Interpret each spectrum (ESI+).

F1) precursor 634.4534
343.248 100 C19H35O5+
257.175 95 C14H25O4+
189.113 68 C9H17O4+
125.096 50 C8H13O+
69.070 46 C5H9+
171.102 41 C9H15O3+
97.101 32 C7H13+
513.344 24
344.252 20
239.164 19 C14H23O3+
221.154 17 C14H21O2+
258.178 15
427.269 11
153.091 11 C9H13O2+
107.086 11 C8H11+
83.086 7 C6H11+
514.347 7
55.055 7 C4H7+
Result: Ion C33H64NO10+, likely [M+NH4]+ of C33H60O10; structure open. (p = 0.94). Retention time: 6.0 min.

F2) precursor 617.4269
257.175 100 C14H25O4+
343.248 96 C19H35O5+
189.113 86 C9H17O4+
125.096 78 C8H13O+
69.070 71 C5H9+
89.060 62 C4H9O2+
97.101 53 C7H13+
171.102 41 C9H15O3+
59.050 39 C3H7O+
513.344 31 C28H49O8+ loss of C5H12O2
344.252 28
239.164 28 C14H23O3+
133.086 28 C6H13O3+
221.154 22 C14H21O2+
153.091 21 C9H13O2+
107.086 20 C8H11+
258.179 17
55.055 16 C4H7+
Result: Ion C33H61O10+, likely [M+H]+ of C33H60O10; structure open. (p = 0.92). Retention time: 6.0 min.

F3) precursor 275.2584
59.050 100 C3H7O+
57.070 92 C4H9+
71.086 62 C5H11+
85.101 61 C6H13+ loss of C10H22O3
89.060 29
107.070 23 C4H11O3+ loss of C12H24
157.050 11
69.070 8 C5H9+
93.070 8 C7H9+ loss of C9H26O3
90.977 8
83.086 7 C6H11+ loss of C10H24O3
196.871 7
97.101 7 C7H13+ loss of C9H22O3
117.091 7 C6H13O2+ loss of C10H22O
224.049 7
57.034 7 C3H5O+
81.900 6
136.046 6
Result: Ion C16H35O3+, likely [M+H]+ of C16H34O3; structure open. (p = 0.95). Retention time: 6.1 min.
Candidates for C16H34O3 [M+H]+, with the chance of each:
1-(1-decoxypropan-2-yloxy)propan-2-ol, CCCCCCCCCCOCC(C)OCC(C)O, p=0.11
CC(C)CCCC(C)CCOCC(C)OCC(C)O (in silico), p=0.08
other, p=0.81

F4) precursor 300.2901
62.061 100 C2H8NO+
300.290 14 C18H38NO2+ precursor
283.263 14 C18H35O2+ loss of NH3
95.086 12 C7H11+
57.070 11 C4H9+
81.070 10 C6H9+
71.086 7 C5H11+
109.101 7 C8H13+ loss of C10H25NO2
89.060 6
83.086 5 C6H11+
69.070 5 C5H9+
91.889 5
85.101 5 C6H13+
123.117 4 C9H15+ loss of C9H23NO2
123.081 4
Result: [M+H]+ of Palmitoylethanolamide (C18H37NO2); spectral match. C(CC)CCCCCCCCCCCCC(=O)NCCO In shorthand, NAE 16:0. Branching and double-bond position are not determined by this spectrum. Retention time: 6.1 min.

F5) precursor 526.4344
89.060 100
133.086 72
327.202 30 C14H31O8+ loss of C13H29N
177.112 10
328.205 5
90.063 4
134.090 4
Result: Ion C27H60NO8+, likely [M+NH4]+ of C27H56O8; structure open. (p = 0.98). Retention time: 6.2 min.
Candidates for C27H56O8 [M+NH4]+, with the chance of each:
CCCCCCCCCCCCCOCCOCCOCCOCCOCCOCCOCCO, p=0.19
CCCCCCCCCCCC(C)OCCOCCOCCOCCOCCOCCOCCO (in silico), p=0.10
other, p=0.71

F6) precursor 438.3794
89.060 100
239.149 72 C10H23O6+ loss of C13H29N
133.086 66
177.113 8
240.152 8
134.090 5
195.123 4 C8H19O5+
151.097 4 C6H15O4+
Result: Ion C23H52NO6+, likely [M+NH4]+ of C23H48O6; structure open. Likely class: Organooxygen compounds. (p = 0.90). Retention time: 6.2 min.
Candidates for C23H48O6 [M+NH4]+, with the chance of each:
2-[2-[2-[2-(2-tridecoxyethoxy)ethoxy]ethoxy]ethoxy]ethanol, CCCCCCCCCCCCCOCCOCCOCCOCCOCCO, p=0.13
CCCCCCCCCCCC(C)OCCOCCOCCOCCOCCO (in silico), p=0.08
CCCCCCCC(CCCCC)OCCOCCOCCOCCOCCO, p=0.03
other, p=0.76

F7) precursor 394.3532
195.123 100 C8H19O5+ loss of C13H29N
89.060 89
133.086 46
196.127 9
107.070 8 C4H11O3+
177.112 7
151.097 7 C6H15O4+
90.063 4
Result: Ion C21H48NO5+, likely [M+NH4]+ of C21H44O5; structure open. Likely class: Organooxygen compounds. (p = 0.98). Retention time: 6.2 min.
Candidates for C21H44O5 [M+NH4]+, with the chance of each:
2-[2-[2-(2-tridecoxyethoxy)ethoxy]ethoxy]ethanol, CCCCCCCCCCCCCOCCOCCOCCOCCO, p=0.13
2-[2-[2-(2-tridecan-7-yloxyethoxy)ethoxy]ethoxy]ethanol, CCCCCCC(CCCCCC)OCCOCCOCCOCCO, p=0.06
CCCCCCCCCCCC(C)OCCOCCOCCOCCO (in silico), p=0.04
other, p=0.77

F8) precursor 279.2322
81.070 100 C6H9+ loss of C12H22O2
95.086 91 C7H11+ loss of C11H20O2
67.055 69 C5H7+
109.101 63 C8H13+ loss of C10H18O2
123.117 42 C9H15+ loss of C9H16O2
279.232 41 C18H31O2+ precursor
137.133 16 C10H17+ loss of C8H14O2
121.101 8 C9H13+ loss of C9H18O2
69.070 8 C5H9+
82.073 7
83.086 7 C6H11+ loss of C12H20O2
107.086 6 C8H11+ loss of C10H20O2
135.117 6 C10H15+ loss of C8H16O2
173.133 6
55.055 6 C4H7+
96.089 6
97.101 5 C7H13+ loss of C11H18O2
93.070 5 C7H9+ loss of C11H22O2
Result: Ion formula C18H31O2+; adduct and structure open. Likely class: Fatty Acyls. (p = 1.00). Retention time: 6.3 min.

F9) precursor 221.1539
105.070 100 C8H9+ loss of C6H12O2
161.133 66 C12H17+ loss of C2H4O2
119.086 44 C9H11+ loss of C5H10O2
91.054 37 C7H7+ loss of C7H14O2
111.969 29
140.962 26
139.964 20
151.076 20 C9H11O2+ loss of C5H10
109.065 20 C7H9O+ loss of C7H12O
158.973 16
69.070 16 C5H9+ loss of C9H12O2
91.888 16
112.967 15
133.065 15 C9H9O+ loss of C5H12O
133.102 14 C10H13+ loss of C4H8O2
67.055 13 C5H7+ loss of C9H14O2
95.086 13 C7H11+ loss of C7H10O2
123.081 13 C8H11O+ loss of C6H10O
Result: Ion formula C14H21O2+; adduct and structure open. (p = 0.99). Retention time: 6.3 min.

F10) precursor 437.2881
437.288 100 C23H42NaO6+ precursor
89.060 37
239.150 34 C10H23O6+ loss of C13H19Na
133.086 28
69.070 16 C5H9+
71.086 11 C5H11+
239.161 11
109.101 10 C8H13+
93.070 9 C7H9+
81.070 8 C6H9+
82.876 8
55.055 7 C4H7+
135.117 7 C10H15+
91.889 7
295.825 7
144.181 7
185.047 7
282.277 7
Result: Ion C23H42NaO6+, likely [M+Na]+ of C23H42O6; structure open. Another ion of the same compound would help confirm this. (p = 0.92). Retention time: 6.4 min.

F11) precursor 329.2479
57.070 100 C4H9+
98.984 100
329.248 97 C22H33O2+ precursor
95.086 90 C7H11+
313.274 83
71.086 80 C5H11+
81.070 72 C6H9+
109.101 66 C8H13+
85.101 52 C6H13+
67.055 41 C5H7+
83.086 38 C6H11+
161.133 32 C12H17+ loss of C10H16O2
69.070 30 C5H9+
123.117 30 C9H15+
121.101 29 C9H13+
133.102 27 C10H13+ loss of C12H20O2
93.070 24 C7H9+
97.101 24 C7H13+
Result: Ion formula C22H33O2+; adduct and structure open. (p = 1.00). Retention time: 6.5 min.

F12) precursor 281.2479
69.070 100 C5H9+
83.086 92 C6H11+ loss of C12H22O2
97.101 91 C7H13+ loss of C11H20O2
95.086 56 C7H11+ loss of C11H22O2
81.070 53 C6H9+
245.227 51 C18H29+ loss of 2 H2O
111.117 45 C8H15+ loss of C10H18O2
263.237 40 C18H31O+ loss of H2O
109.101 38 C8H13+ loss of C10H20O2
57.070 37 C4H9+
55.055 33 C4H7+
147.117 31 C11H15+ loss of C7H18O2
133.102 29 C10H13+ loss of C8H20O2
121.102 26 C9H13+ loss of C9H20O2
107.086 23 C8H11+ loss of C10H22O2
119.086 23 C9H11+ loss of C9H22O2
67.055 22 C5H7+
149.133 22 C11H17+ loss of C7H16O2
Result: Ion formula C18H33O2+; adduct and structure open. Likely class: Fatty Acyls. (p = 1.00). Retention time: 6.6 min.

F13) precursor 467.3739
81.070 100 C6H9+
95.086 63 C7H11+
413.341 58 C28H45O2+ loss of 3 H2O
67.055 57 C5H7+
109.101 54 C8H13+
69.070 54 C5H9+
107.086 44 C8H11+
133.102 41 C10H13+
431.353 40 C28H47O3+ loss of 2 H2O
83.086 39 C6H11+
71.086 36 C5H11+
57.070 35 C4H9+
121.102 34 C9H13+
119.086 33 C9H11+
123.117 30 C9H15+
55.055 28 C4H7+
93.070 28 C7H9+
161.133 27 C12H17+
Result: Ion formula C28H51O5+; adduct and structure open. (p = 0.99). Retention time: 6.6 min.

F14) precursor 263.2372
263.237 100 C18H31O+ precursor
81.070 70 C6H9+ loss of C12H22O
95.086 63 C7H11+ loss of C11H20O
245.226 60 C18H29+ loss of H2O
109.101 50 C8H13+ loss of C10H18O
67.055 39 C5H7+ loss of C13H24O
121.101 25 C9H13+ loss of C9H18O
123.117 24 C9H15+ loss of C9H16O
133.102 19 C10H13+ loss of C8H18O
93.070 19 C7H9+ loss of C11H22O
107.086 18 C8H11+ loss of C10H20O
161.133 17 C12H17+ loss of C6H14O
57.070 17 C4H9+
83.086 16 C6H11+ loss of C12H20O
135.117 16 C10H15+ loss of C8H16O
69.070 15 C5H9+ loss of C13H22O
165.164 15 C12H21+ loss of C6H10O
147.117 14 C11H15+ loss of C7H16O
Result: Ion formula C18H31O+; adduct and structure open. Likely class: Fatty Acyls. (p = 1.00). Retention time: 6.6 min.

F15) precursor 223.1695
93.070 100 C7H9+ loss of C7H14O2
163.148 89 C12H19+ loss of C2H4O2
107.086 67 C8H11+ loss of C6H12O2
155.975 54
200.973 50
149.096 44 C10H13O+ loss of C4H10O
135.081 39 C9H11O+ loss of C5H12O
121.101 34 C9H13+ loss of C5H10O2
205.159 32 C14H21O+ loss of H2O
81.070 30 C6H9+ loss of C8H14O2
137.965 29
141.959 28
156.983 28
177.957 27
95.086 26 C7H11+ loss of C7H12O2
187.149 24 C14H19+ loss of 2 H2O
113.964 22
67.055 21 C5H7+ loss of C9H16O2
Result: Ion formula C14H23O2+; adduct and structure open. (p = 0.97). Retention time: 6.8 min.

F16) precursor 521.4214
133.102 100 C10H13+
101.060 53 C5H9O2+
111.044 41 C6H7O2+
95.086 36 C7H11+
109.102 36 C8H13+
81.070 35 C6H9+
55.055 34 C4H7+
69.070 32 C5H9+
97.101 27 C7H13+
135.117 22 C10H15+
105.070 22 C8H9+
129.055 22 C6H9O3+
83.086 22 C6H11+
121.102 21 C9H13+
91.888 19
119.086 19 C9H11+
93.070 18 C7H9+
67.055 18 C5H7+
Result: Formula only (level 4): C32H56O5, [M+H]+. Retention time: 6.8 min.

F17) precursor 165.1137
124.087 100 C6H10N3+ loss of C2H3N
165.114 30 C8H13N4+ precursor
148.087 27 C8H10N3+ loss of NH3
107.061 20 C6H7N2+ loss of C2H6N2
83.061 19 C4H7N2+ loss of C4H6N2
125.082 15 C5H9N4+ loss of C3H4
120.081 13
125.071 11
59.061 8 C2H7N2+ loss of C6H6N2
122.071 6 C6H8N3+ loss of C2H5N
123.079 5
Result: Ion formula C8H13N4+; adduct and structure open. (p = 1.00). Retention time: 6.8 min.

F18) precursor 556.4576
101.060 100 C5H9O2+
111.044 96 C6H7O2+
81.070 80 C6H9+
95.086 78 C7H11+
97.101 75 C7H13+
69.070 72 C5H9+
83.086 68 C6H11+
129.055 60 C6H9O3+
55.055 50 C4H7+
67.055 47 C5H7+
109.101 46 C8H13+
57.070 43 C4H9+
343.263 37
223.169 35 C14H23O2+
121.101 35 C9H13+
111.117 33 C8H15+
391.358 32 C26H47O2+ loss of C6H15NO4
83.049 30 C5H7O+
Result: Ion C32H62NO6+, likely [M+NH4]+ of C32H58O6; structure open. (p = 0.75). Retention time: 6.9 min.

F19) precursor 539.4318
95.086 100 C7H11+
81.070 95 C6H9+
101.060 94 C5H9O2+
111.044 92 C6H7O2+
83.086 84 C6H11+
97.101 83 C7H13+
69.070 82 C5H9+
67.055 65 C5H7+
109.101 60 C8H13+
55.055 59 C4H7+
129.055 49 C6H9O3+
121.101 48 C9H13+
57.070 47 C4H9+
93.070 46 C7H9+
133.102 44 C10H13+
111.117 39 C8H15+
119.086 38 C9H11+
107.086 36 C8H11+
Result: Ion formula probably C32H59O6+. Another ion of the same compound would help confirm this. (p = 0.65). Retention time: 6.9 min.

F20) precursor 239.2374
57.070 100 C4H9+ loss of C12H22O
71.086 68 C5H11+ loss of C11H20O
95.086 54 C7H11+ loss of C9H20O
81.070 39 C6H9+ loss of C10H22O
85.101 38 C6H13+ loss of C10H18O
67.055 25 C5H7+ loss of C11H24O
109.101 24 C8H13+ loss of C8H18O
83.086 21 C6H11+ loss of C10H20O
69.070 18 C5H9+ loss of C11H22O
90.977 14
97.101 12 C7H13+ loss of C9H18O
55.055 11 C4H7+ loss of C12H24O
123.081 11
121.101 8 C9H13+ loss of C7H18O
123.117 6 C9H15+ loss of C7H16O
93.070 6 C7H9+ loss of C9H22O
223.170 6
177.164 6 C13H21+ loss of C3H10O
Result: Ion formula C16H31O+; adduct and structure open. Likely class: Fatty Acyls. (p = 1.00). Retention time: 6.9 min.

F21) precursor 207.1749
189.164 100 C14H21+ loss of H2O
207.175 92 C14H23O+ precursor
133.102 40 C10H13+ loss of C4H10O
109.101 36 C8H13+ loss of C6H10O
119.086 32 C9H11+ loss of C5H12O
95.086 31 C7H11+ loss of C7H12O
81.070 30 C6H9+ loss of C8H14O
147.117 27 C11H15+ loss of C3H8O
107.086 26 C8H11+ loss of C6H12O
123.117 24 C9H15+ loss of C5H8O
67.055 22 C5H7+ loss of C9H16O
93.070 19 C7H9+ loss of C7H14O
121.102 17 C9H13+ loss of C5H10O
140.069 17
190.167 17
163.148 15 C12H19+ loss of C2H4O
91.054 14 C7H7+ loss of C7H16O
149.133 13 C11H17+ loss of C3H6O
Result: Ion formula C14H23O+; adduct and structure open. (p = 1.00). Retention time: 7.0 min.

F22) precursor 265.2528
265.253 100 C18H33O+ precursor
95.086 58 C7H11+ loss of C11H22O
83.086 51 C6H11+ loss of C12H22O
81.070 49 C6H9+ loss of C12H24O
69.070 47 C5H9+ loss of C13H24O
121.101 38 C9H13+ loss of C9H20O
109.101 35 C8H13+ loss of C10H20O
97.101 34 C7H13+ loss of C11H20O
135.117 32 C10H15+ loss of C8H18O
247.242 26 C18H31+ loss of H2O
67.055 24 C5H7+ loss of C13H26O
55.055 23 C4H7+
59.061 23
57.070 21 C4H9+
149.133 18 C11H17+ loss of C7H16O
123.117 17 C9H15+ loss of C9H18O
93.070 16 C7H9+ loss of C11H24O
163.148 16 C12H19+ loss of C6H14O
Result: Ion formula C18H33O+; adduct and structure open. Likely class: Fatty Acyls. (p = 1.00). Retention time: 7.0 min.

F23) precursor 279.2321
95.086 100 C7H11+ loss of C11H20O2
81.070 98 C6H9+ loss of C12H22O2
67.055 64 C5H7+
109.101 36 C8H13+ loss of C10H18O2
123.117 24 C9H15+ loss of C9H16O2
279.232 22 C18H31O2+ precursor
69.070 15 C5H9+
83.086 15 C6H11+ loss of C12H20O2
137.133 13 C10H17+ loss of C8H14O2
121.101 12 C9H13+ loss of C9H18O2
93.070 11 C7H9+ loss of C11H22O2
107.086 11 C8H11+ loss of C10H20O2
173.133 10
97.101 10 C7H13+ loss of C11H18O2
147.117 9 C11H15+ loss of C7H16O2
135.117 8 C10H15+ loss of C8H16O2
57.070 8 C4H9+
149.133 8 C11H17+ loss of C7H14O2
Result: Ion formula C18H31O2+; adduct and structure open. Likely class: Fatty Acyls. (p = 1.00). Retention time: 7.0 min.

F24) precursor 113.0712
83.061 100 C4H7N2+ loss of CH2O
70.065 34 C4H8N+ loss of HNCO
113.071 17 C5H9N2O+ precursor
96.081 16
95.060 13 C5H7N2+ loss of H2O
71.061 12 C3H7N2+ loss of C2H2O
54.034 12 C3H4N+ loss of C2H5NO
72.081 9
97.076 7
85.076 7 C4H9N2+ loss of CO
56.050 6 C3H6N+ loss of C2H3NO
84.064 6
68.050 6 C4H6N+ loss of CH3NO
89.002 5
58.066 5 C3H8N+ loss of C2HNO
Result: Ion formula C5H9N2O+; adduct and structure open. (p = 1.00). Retention time: 7.0 min.

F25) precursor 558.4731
299.258 100 C18H35O3+
281.248 50 C18H33O2+
97.101 49 C7H13+
245.226 45 C18H29+
263.237 44 C18H31O+
83.086 44 C6H11+
95.086 41 C7H11+
81.070 40 C6H9+
69.070 39 C5H9+
111.117 27 C8H15+
57.070 27 C4H9+
109.101 25 C8H13+
71.086 23 C5H11+
123.117 21 C9H15+
300.262 20
189.164 20 C14H21+
133.102 19 C10H13+
121.101 16 C9H13+
Result: Ion C32H64NO6+, likely [M+NH4]+ of C32H60O6; structure open. (p = 0.93). Retention time: 7.1 min.

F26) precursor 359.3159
341.305 100 C21H41O3+ loss of H2O
57.070 88 C4H9+
71.086 83 C5H11+
95.086 76 C7H11+
85.101 58 C6H13+
81.070 49 C6H9+
109.101 48 C8H13+
97.101 46 C7H13+
83.086 36 C6H11+
342.309 24
123.117 24 C9H15+
67.055 22 C5H7+
111.117 21 C8H15+
69.070 20 C5H9+
267.268 16 C18H35O+ loss of C3H8O3
285.279 12 C18H37O2+ loss of C3H6O2
137.133 12 C10H17+
57.034 8 C3H5O+
Result: [M+H]+ of MG 18:0, C21H42O4; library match, given at the level the spectrum supports. Retention time: 7.1 min.

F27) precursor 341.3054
341.305 100 C21H41O3+ precursor
57.070 47 C4H9+
71.086 39 C5H11+
85.101 25 C6H13+
95.086 24 C7H11+
81.070 17 C6H9+
83.086 15 C6H11+
109.101 14 C8H13+
57.034 11 C3H5O+
97.101 11 C7H13+
67.055 10 C5H7+
111.117 8 C8H15+
69.070 7 C5H9+
123.117 6 C9H15+
55.055 6 C4H7+
285.278 5 C18H37O2+ loss of C3H4O
97.065 4 C6H9O+
89.060 4
Result: Ion formula C21H41O3+; adduct and structure open. (p = 1.00). Retention time: 7.1 min.

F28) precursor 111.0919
111.092 100 C6H11N2+ precursor
70.065 47 C4H8N+ loss of C2H3N
88.004 45
83.061 23 C4H7N2+ loss of C2H4
89.002 16
69.045 16 C3H5N2+ loss of C3H6
71.061 16 C3H7N2+ loss of C3H4
97.010 13
68.050 12 C4H6N+ loss of C2H5N
95.060 10 C5H7N2+ loss of CH4
87.004 8
85.076 8 C4H9N2+ loss of C2H2
98.007 5
54.034 3 C3H4N+ loss of C3H7N
94.065 3 C6H8N+ loss of NH3
56.050 3 C3H6N+ loss of C3H5N
84.081 3 C5H10N+ loss of HCN
93.045 2
Result: Ion formula C6H11N2+; adduct and structure open. (p = 1.00). Retention time: 7.1 min.

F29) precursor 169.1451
111.092 100 C6H11N2+ loss of C2H6N2
59.061 41 C2H7N2+ loss of C6H10N2
124.087 36 C6H10N3+ loss of C2H7N
169.145 32 C8H17N4+ precursor
83.061 28 C4H7N2+ loss of C4H10N2
109.065 24
111.044 24
98.071 23 C4H8N3+ loss of C4H9N
85.076 18 C4H9N2+ loss of C4H8N2
110.071 18 C5H8N3+ loss of C3H9N
84.081 17 C5H10N+ loss of C3H7N3
127.076 17
56.050 15 C3H6N+ loss of C5H11N3
70.065 15 C4H8N+ loss of C4H9N3
123.081 14
126.103 13 C6H12N3+ loss of C2H5N
113.108 13 C6H13N2+ loss of C2H4N2
72.081 13 C4H10N+ loss of C4H7N3
Result: Ion C8H17N4+, likely [M+H]+ of C8H16N4; structure open. (p = 0.82). Retention time: 7.2 min.

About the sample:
Organism or sample type: Homo sapiens
Acquired on: Q Exactive
Study design: Untargeted metabolomics of human blood plasma, serum and stool samples from a multi-site research program.
Project: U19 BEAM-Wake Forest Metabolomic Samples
Tags: Serum, Plasma, Fecal
